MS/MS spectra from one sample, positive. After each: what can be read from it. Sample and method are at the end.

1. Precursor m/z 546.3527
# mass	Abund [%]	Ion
546.352	100	C26H54NNaO7P+ precursor
487.279	64	C23H45NaO7P+ loss of C3H9N
104.107	32	C5H14NO+
488.286	20
184.073	15
146.980	9
341.305	9	C21H41O3+
543.357	6
544.364	6
86.097	5	C5H12N+
543.847	4
489.291	4
185.075	3
461.262	2
487.216	2
501.250	2
544.283	2
506.366	2
313.286	2
544.407	2
443.251	2
500.374	2
157.102	2
243.072	2
507.350	2
136.077	2
163.012	2
250.113	2
357.310	2
452.866	2
488.217	2
543.427	2
103.042	1
346.237	1
161.136	1
162.099	1
Result: Tentative: LPC 18:0 (C26H54NO7P, [M+Na]+). (lysophosphatidylcholine). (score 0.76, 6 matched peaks). tR 8.4 min.

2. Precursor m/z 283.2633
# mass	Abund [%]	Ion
265.253	100	C18H33O+ loss of H2O
247.243	52	C18H31+ loss of 2 H2O
283.265	32	C18H35O2+ precursor
139.112	27	C9H15O+ loss of C9H20O
83.086	23	C6H11+
149.133	23	C11H17+ loss of C7H18O2
163.149	21
135.117	19	C10H15+ loss of C8H20O2
107.085	18	C8H11+ loss of C10H24O2
153.128	18	C10H17O+ loss of C8H18O
97.101	18	C7H13+ loss of C11H22O2
195.173	17
177.163	17
81.069	16	C6H9+
95.085	14	C7H11+ loss of C11H24O2
167.143	14	C11H19O+ loss of C7H16O
199.166	13
109.100	12
266.257	11
171.137	11	C10H19O2+ loss of C8H16
111.079	11
111.116	11	C8H15+ loss of C10H20O2
85.101	11	C6H13+ loss of C12H22O2
185.153	9	C11H21O2+ loss of C7H14
125.098	9
248.245	9
97.063	9
191.180	9
125.131	8
209.188	8
121.102	8	C9H13+ loss of C9H22O2
99.116	8	C7H15+ loss of C11H20O2
93.068	8
115.075	8	C6H11O2+ loss of C12H24
157.122	8	C9H17O2+ loss of C9H18
143.105	7
Result: Ion formula C18H35O2+; adduct and structure open. Estimated probability 1.00. tR 8.4 min.

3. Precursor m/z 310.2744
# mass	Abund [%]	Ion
292.263	100	C19H34NO+ loss of H2O
299.200	50
310.273	46	C19H36NO2+ precursor
293.266	20
308.208	15
240.166	10
299.704	10
266.158	10
249.169	9
231.160	9
257.150	8
269.160	6
308.707	5
287.693	5
109.101	4
97.990	3
125.095	3
93.069	3
264.271	3
135.115	3
191.144	3
296.700	3
219.045	3
229.116	3
275.153	3
247.252	3
294.259	3
163.150	2
239.147	2
133.106	2
250.219	2
289.117	2
123.073	2
267.153	2
243.207	2
124.990	2
Result: Ion formula C19H36NO2+; adduct and structure open. Estimated probability 0.94. tR 8.5 min.

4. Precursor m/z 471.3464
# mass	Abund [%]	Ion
453.335	100	C30H45O3+ loss of H2O
435.325	37	C30H43O2+ loss of 2 H2O
454.338	32
219.176	22
161.133	20	C12H17+
471.344	12	C30H47O4+ precursor
189.168	11
149.133	11	C11H17+
173.132	11	C13H17+
201.165	9
187.146	9
175.149	9
469.295	9
147.117	9	C11H15+
455.339	8
155.011	8
437.338	7
119.084	7
436.320	7
468.330	7
221.156	7
469.328	6
425.341	6	C29H45O2+ loss of CH2O2
135.117	6	C10H15+
315.231	6	C21H31O2+ loss of C9H16O2
469.800	6
407.324	6
131.089	6
199.153	5
229.047	5
129.071	5	C10H9+
98.985	5
235.172	5
245.193	5
121.100	5
203.143	4	C14H19O+
Result: Ion formula C30H47O4+; adduct and structure open. Estimated probability 1.00. tR 8.5 min.

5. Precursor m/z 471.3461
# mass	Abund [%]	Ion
453.336	100	C30H45O3+ loss of H2O
435.324	26	C30H43O2+ loss of 2 H2O
454.342	25
468.350	12
471.345	12	C30H47O4+ precursor
219.174	12	C15H23O+
201.165	11
155.010	8
469.347	8
221.152	8
133.100	7
159.117	7	C12H15+
145.100	7	C11H13+
235.170	7	C15H23O2+
426.307	6
95.087	6
173.132	6	C13H17+
436.321	6
231.172	6
425.303	6	C28H41O3+ loss of C2H6O
161.129	6
119.084	6
121.104	5
139.112	5	C9H15O+
455.346	5
203.179	5	C15H23+
469.308	4
407.330	4	C29H43O+ loss of CH2O2 + H2O
450.344	4
409.345	4
147.115	4
233.192	4
425.343	3
163.151	3
131.086	3
139.076	3
Result: Ion formula C30H47O4+; adduct and structure open. Estimated probability 1.00. tR 8.5 min.

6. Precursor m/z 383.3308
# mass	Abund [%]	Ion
383.330	100	C27H43O+ precursor
163.148	31	C12H19+
365.323	21
175.148	12	C13H19+
189.162	12
177.164	12	C13H21+
215.181	11
233.191	9	C16H25O+ loss of C11H18
203.177	9
135.117	9	C10H15+
161.132	8	C12H17+
201.163	8	C15H21+ loss of C12H22O
219.174	7	C15H23O+ loss of C12H20
149.132	7	C11H17+
271.241	7	C20H31+ loss of C7H12O
147.116	6	C11H15+
366.327	6
159.115	6
145.099	5
109.103	5
207.176	5
164.154	4
230.199	4
229.198	4
173.136	4
247.206	4	C17H27O+ loss of C10H16
221.192	4
311.272	4	C23H35+ loss of C4H8O
119.087	4
243.211	4	C18H27+ loss of C9H16O
81.070	4	C6H9+
178.166	4
201.114	3
245.135	3
95.086	3	C7H11+
165.162	3
Result: Ion formula C27H43O+; adduct and structure open. Estimated probability 1.00. tR 8.5 min.

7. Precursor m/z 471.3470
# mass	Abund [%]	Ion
453.337	100	C30H45O3+ loss of H2O
468.342	42
469.346	32
425.303	23	C28H41O3+ loss of C2H6O
219.174	22	C15H23O+
435.327	22	C30H43O2+ loss of 2 H2O
454.339	21
173.135	18
221.154	17	C14H21O2+
471.342	13	C30H47O4+ precursor
161.133	13	C12H17+
450.331	10
175.147	9
217.157	9
469.301	9
119.086	9	C9H11+
201.164	9	C15H21+
231.175	8
155.012	8
437.340	8
235.167	8
75.042	7
426.303	7
455.343	7
205.158	7	C14H21O+
245.189	6	C17H25O+
133.103	6
199.142	6
189.166	6
215.178	6
185.134	5
187.146	5
177.166	5
436.322	5
237.163	5	C18H21+
451.328	5
Result: Ion formula C30H47O4+; adduct and structure open. Estimated probability 1.00. tR 8.5 min.

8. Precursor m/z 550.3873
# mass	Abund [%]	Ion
550.386	100	C28H57NO7P+ precursor
184.073	69	C5H15NO4P+
104.107	13	C5H14NO+
185.073	4
547.353	3
532.385	3
118.087	2
125.000	2
132.101	2
258.112	2
367.313	2
547.287	2
548.368	2
105.109	2
255.214	2
131.070	1
392.326	1
232.138	1
353.316	1
543.885	1
288.166	1
548.462	1
353.230	1
139.109	1
393.361	1
149.131	1
531.397	1
502.375	1
86.099	1
541.861	1
110.058	1
423.359	1
243.214	1
473.298	1
172.949	1
276.156	1
Result: LPC 20:1, C28H56NO7P, [M+H]+; lysophosphatidylcholine by its class-specific fragments. tR 8.6 min.

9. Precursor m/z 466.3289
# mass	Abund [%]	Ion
466.329	100	C23H49NO6P+ precursor
294.315	30	C20H40N+ loss of C3H9O6P
312.327	9	C20H42NO+ loss of C3H7O5P
448.319	5	C23H47NO5P+ loss of H2O
295.318	4
155.009	4
425.303	3	C21H46O6P+ loss of C2H3N
392.291	2	C20H43NO4P+ loss of C3H6O2
423.288	2	C21H44O6P+ loss of C2H5N
313.329	2
142.026	1	C2H9NO4P+
450.331	1
393.294	1
464.319	1
463.326	1
198.049	1
97.104	1
149.095	1
451.333	1
464.354	1
Result: Likely formula C23H48NO6P ([M+H]+, ion C23H49NO6P+). Class: Glycerophospholipids. Estimated probability 0.96. tR 8.6 min.
Structure candidates for C23H48NO6P [M+H]+, most likely first: CCCCCCCCC=CCCCCCCCCNCCOP(=O)(O)OCC(O)CO (in silico): 9% | not listed: 91%

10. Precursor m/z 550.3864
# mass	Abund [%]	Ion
550.386	100	C28H57NO7P+ precursor
184.073	69	C5H15NO4P+
104.107	21	C5H14NO+
124.998	8
185.077	5
532.376	4	C28H55NO6P+ loss of H2O
86.095	3
547.341	2
258.110	2
117.053	1
341.300	1
508.386	1
548.379	1
535.376	1
435.068	1
85.068	1
411.362	1
533.372	1
397.297	1
480.845	1
135.119	1
526.293	1
548.351	1
166.066	1
342.308	1
487.316	1
267.202	1
488.282	1
548.298	1
508.961	1
527.486	1
96.083	1
534.286	1
163.144	1
331.243	1
435.331	1
Result: Fragments are those of a lysophosphatidylcholine. Mass fits LPC 20:1, C28H56NO7P, as [M+H]+. tR 8.6 min.

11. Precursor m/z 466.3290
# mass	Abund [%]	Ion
466.329	100	C23H49NO6P+ precursor
294.316	27	C20H40N+ loss of C3H9O6P
295.320	6
312.325	5	C20H42NO+ loss of C3H7O5P
448.320	4	C23H47NO5P+ loss of H2O
155.010	3	C3H8O5P+
423.288	3	C21H44O6P+ loss of C2H5N
392.289	2
449.316	1
142.028	1
425.306	1
198.053	1
450.339	1
149.095	1
313.328	1
424.285	1
296.319	1
426.310	1
Result: Likely formula C23H48NO6P ([M+H]+, ion C23H49NO6P+). Class: Glycerophospholipids. Estimated probability 0.96. tR 8.6 min.
Structure candidates for C23H48NO6P [M+H]+, most likely first: CCCCCCCCC=CCCCCCCCCNCCOP(=O)(O)OCC(O)CO (in silico): 9% | not listed: 91%

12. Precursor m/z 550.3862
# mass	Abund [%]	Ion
550.387	100	C28H57NO7P+ precursor
184.073	76	C5H15NO4P+
104.107	25	C5H14NO+
124.999	7	C2H6O4P+
532.375	7	C28H55NO6P+ loss of H2O
185.077	6
86.097	3
488.273	3
259.112	2
367.321	2
547.364	2
258.109	2
548.395	2
105.107	1
473.298	1
166.063	1
313.277	1
548.294	1
530.360	1
431.907	1
534.276	1
548.331	1
90.052	1
547.281	1
186.083	1
378.313	1
416.203	1
438.236	1
184.026	1
354.900	1
440.233	1
213.102	1
423.256	1
514.300	1
531.308	1
538.265	1
Result: Fragments are those of a lysophosphatidylcholine. Mass fits LPC 20:1, C28H56NO7P, as [M+H]+. tR 8.6 min.

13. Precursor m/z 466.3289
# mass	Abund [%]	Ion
466.329	100	C23H49NO6P+ precursor
294.315	26	C20H40N+ loss of C3H9O6P
312.325	6	C20H42NO+ loss of C3H7O5P
295.318	4
448.314	3
423.285	3	C21H44O6P+ loss of C2H5N
155.011	3	C3H8O5P+
392.289	2
313.328	2
149.097	1	C10H13O+
425.301	1	C21H46O6P+ loss of C2H3N
449.317	1
142.026	1
393.291	1
464.320	1
124.018	1
198.056	1
450.327	1
429.365	1
81.068	1
Result: Likely formula C23H48NO6P ([M+H]+, ion C23H49NO6P+). Class: Glycerophospholipids. Estimated probability 0.96. tR 8.6 min.
Structure candidates for C23H48NO6P [M+H]+, most likely first: CCCCCCCCC=CCCCCCCCCNCCOP(=O)(O)OCC(O)CO (in silico): 9% | not listed: 91%

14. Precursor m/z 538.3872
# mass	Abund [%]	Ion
538.387	100	C27H57NO7P+ precursor
184.073	83	C5H15NO4P+
104.107	29	C5H14NO+
536.402	17
535.305	12
536.307	5
125.001	5
507.502	4
520.367	4
133.089	4
166.066	4	C12H8N+
505.870	3
536.199	3
536.265	3
185.073	3
209.152	3
366.301	3
210.203	3
525.308	3
535.403	3
153.126	2
179.181	2
523.348	2
268.163	2
443.266	2
456.192	2
521.266	2
81.071	2
217.123	2
377.700	2
527.999	2
136.930	2
149.066	2
313.279	2
379.254	2
422.282	2
Result: Level 3: LPC 19:0 | C27H56NO7P | [M+H]+. tR 8.9 min.

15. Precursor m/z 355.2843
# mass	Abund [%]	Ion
263.237	100	C18H31O+ loss of C3H8O3
337.273	47	C21H37O3+ loss of H2O
245.227	47	C18H29+ loss of C3H10O4
355.283	23	C21H39O4+ precursor
264.243	17
109.100	14	C8H13+
338.277	14
246.228	12
123.117	10	C9H15+
95.085	9	C7H11+
81.070	9	C6H9+
97.100	9	C7H13+
165.164	8	C12H21+ loss of C9H18O4
151.150	8
163.149	7	C12H19+ loss of C9H20O4
179.178	6
121.097	6
265.243	5
175.148	5	C13H19+ loss of C8H20O4
149.130	5
133.102	4
141.130	4
155.146	4
107.085	4	C8H11+
147.117	4	C11H15+
161.132	4	C12H17+ loss of C9H22O4
93.073	4
137.133	4	C10H17+
105.069	4
83.086	4	C6H11+
119.085	3	C9H11+
135.119	3
281.248	3	C18H33O2+ loss of C3H6O2
120.089	3
111.117	3	C8H15+
157.126	3
Result: MG 18:2, C21H38O4, [M+H]+ (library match). Class: monoacylglycerol. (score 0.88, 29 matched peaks). tR 8.9 min.

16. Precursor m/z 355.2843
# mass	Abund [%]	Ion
263.237	100	C18H31O+ loss of C3H8O3
337.273	56	C21H37O3+ loss of H2O
245.226	49	C18H29+ loss of C3H10O4
95.085	24	C7H11+
355.286	20	C21H39O4+ precursor
109.101	19	C8H13+
264.242	19
81.069	17	C6H9+
123.117	13	C9H15+
161.133	11	C12H17+ loss of C9H22O4
133.102	11
121.102	11	C9H13+
149.132	11	C11H17+
246.230	10
83.085	9	C6H11+
338.276	9
147.116	8	C11H15+
135.118	8	C10H15+
165.161	8
175.146	8
163.148	7	C12H19+ loss of C9H20O4
137.132	7	C10H17+
119.086	7	C9H11+
97.100	6	C7H13+
179.179	6	C13H23+ loss of C8H16O4
141.128	5	C9H17O+
111.115	5
93.070	5	C7H9+
151.148	4	C11H19+
189.165	4
107.086	4	C8H11+
91.053	4
265.246	4
193.164	3
97.064	3	C6H9O+
85.100	3	C6H13+
Result: Lipid MG 18:2 (C21H38O4, [M+H]+), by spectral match. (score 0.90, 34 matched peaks). tR 9.0 min.

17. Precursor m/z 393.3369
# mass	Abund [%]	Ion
375.326	100	C25H43O2+ loss of H2O
123.044	56	C7H7O2+
376.328	20
377.334	4
137.060	3
85.101	2
124.047	2
305.252	2
391.787	2
149.020	2
249.182	2
159.122	2
277.230	2
346.277	2
391.284	2
147.115	1
256.835	1
337.148	1
139.144	1
281.085	1
109.857	1
265.172	1
124.033	1
125.059	1
Result: Likely formula C25H44O3 ([M+H]+, ion C25H45O3+). Estimated probability 0.93. tR 9.6 min.

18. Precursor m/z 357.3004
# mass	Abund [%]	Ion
265.253	100	C18H33O+ loss of C3H8O3
339.290	69	C21H39O3+ loss of H2O
247.242	27	C18H31+ loss of C3H10O4
81.069	21	C6H9+
266.256	21
357.297	19
135.116	18	C10H15+
340.287	14
121.100	11
97.101	10	C7H13+
283.264	9	C18H35O2+ loss of C3H6O2
95.086	9	C7H11+
149.133	9	C11H17+
109.103	9
165.159	7
111.116	7	C8H15+
83.085	6	C6H11+
99.081	6
341.302	5
101.055	5
248.245	5
177.164	5	C13H21+ loss of C8H20O4
85.102	5	C6H13+
136.121	4
99.117	4
93.069	4	C7H9+
163.140	4
263.236	4
339.251	4
267.259	3
139.111	3	C9H15O+
153.126	3
191.179	3	C14H23+ loss of C7H18O4
355.290	3
123.119	3
219.212	2
Result: Tentative: MG 18:1 (C21H40O4, [M+H]+). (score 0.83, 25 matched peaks). tR 9.6 min.

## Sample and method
Sample origin: Mus musculus
Acquired on: maXis
Preparation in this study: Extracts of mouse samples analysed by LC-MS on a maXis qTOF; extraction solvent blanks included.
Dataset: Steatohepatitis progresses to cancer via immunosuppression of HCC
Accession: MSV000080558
